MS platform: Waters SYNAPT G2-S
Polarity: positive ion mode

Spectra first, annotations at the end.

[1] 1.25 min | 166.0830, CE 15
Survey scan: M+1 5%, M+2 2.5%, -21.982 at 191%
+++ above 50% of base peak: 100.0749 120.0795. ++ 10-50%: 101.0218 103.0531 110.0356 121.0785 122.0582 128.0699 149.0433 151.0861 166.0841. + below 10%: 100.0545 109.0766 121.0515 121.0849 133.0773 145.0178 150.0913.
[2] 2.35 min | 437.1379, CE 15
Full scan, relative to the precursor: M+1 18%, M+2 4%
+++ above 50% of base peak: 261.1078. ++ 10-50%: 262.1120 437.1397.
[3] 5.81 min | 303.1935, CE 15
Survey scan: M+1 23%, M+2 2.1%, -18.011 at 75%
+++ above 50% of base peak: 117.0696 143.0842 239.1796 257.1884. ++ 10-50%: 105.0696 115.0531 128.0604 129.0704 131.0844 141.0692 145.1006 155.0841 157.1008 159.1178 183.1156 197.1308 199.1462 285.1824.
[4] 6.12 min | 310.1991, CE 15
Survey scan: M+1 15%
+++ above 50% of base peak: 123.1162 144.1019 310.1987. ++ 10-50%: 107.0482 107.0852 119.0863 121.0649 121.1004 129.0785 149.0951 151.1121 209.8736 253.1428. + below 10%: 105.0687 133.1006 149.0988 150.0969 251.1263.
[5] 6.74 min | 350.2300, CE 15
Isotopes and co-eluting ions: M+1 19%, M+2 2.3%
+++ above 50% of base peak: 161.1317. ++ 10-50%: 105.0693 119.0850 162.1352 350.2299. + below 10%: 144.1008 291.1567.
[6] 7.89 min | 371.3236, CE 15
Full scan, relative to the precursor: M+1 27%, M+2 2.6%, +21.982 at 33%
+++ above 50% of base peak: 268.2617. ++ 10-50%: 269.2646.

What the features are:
1 (166.0830): Ion formula C7H13NNaO2+; adduct and structure open. This ion alone may not settle the call.
Annotated peaks: m/z 100.0749 C5H10NO+ | m/z 120.0795 C6H11NNa+ | m/z 122.0582 C5H9NNaO+ | m/z 128.0699 C6H10NO2+ | m/z 166.0841 C7H13NNaO2+ precursor
2 (437.1379): Ion formula C19H26NaO10+; adduct and structure open.
Annotated peaks: m/z 261.1078 C13H18NaO4+ | m/z 437.1397 C19H26NaO10+ precursor
3 (303.1935): Ion formula C19H27O3+; adduct and structure open.
Annotated peaks: m/z 105.0696 C8H9+ | m/z 115.0531 C9H7+ | m/z 117.0696 C9H9+ | m/z 129.0704 C10H9+ | m/z 131.0844 C10H11+ | m/z 141.0692 C11H9+ | m/z 143.0842 C11H11+ | m/z 145.1006 C11H13+ | m/z 157.1008 C12H13+ | m/z 159.1178 C12H15+ | m/z 183.1156 C14H15+ | m/z 239.1796 C18H23+ | m/z 257.1884 C18H25O+
4 (310.1991): Ion formula C17H28NO4+; adduct and structure open.
Annotated peaks: m/z 105.0687 C8H9+ | m/z 107.0482 C7H7O+ | m/z 107.0852 C8H11+ | m/z 119.0863 C9H11+ | m/z 121.0649 C8H9O+ | m/z 121.1004 C9H13+ | m/z 123.1162 C9H15+ | m/z 133.1006 C10H13+ | m/z 144.1019 C7H14NO2+ | m/z 149.0951 C10H13O+ | m/z 151.1121 C10H15O+ | m/z 251.1263 C14H19O4+ | m/z 253.1428 C14H21O4+ | m/z 310.1987 C17H28NO4+ precursor
5 (350.2300): Ion formula C20H32NO4+; adduct and structure open.
Annotated peaks: m/z 105.0693 C8H9+ | m/z 119.0850 C9H11+ | m/z 144.1008 C7H14NO2+ | m/z 161.1317 C12H17+ | m/z 350.2299 C20H32NO4+ precursor
6 (371.3236): Ion formula C21H43N2O3+; adduct and structure open.
Annotated peaks: m/z 268.2617 C17H34NO+
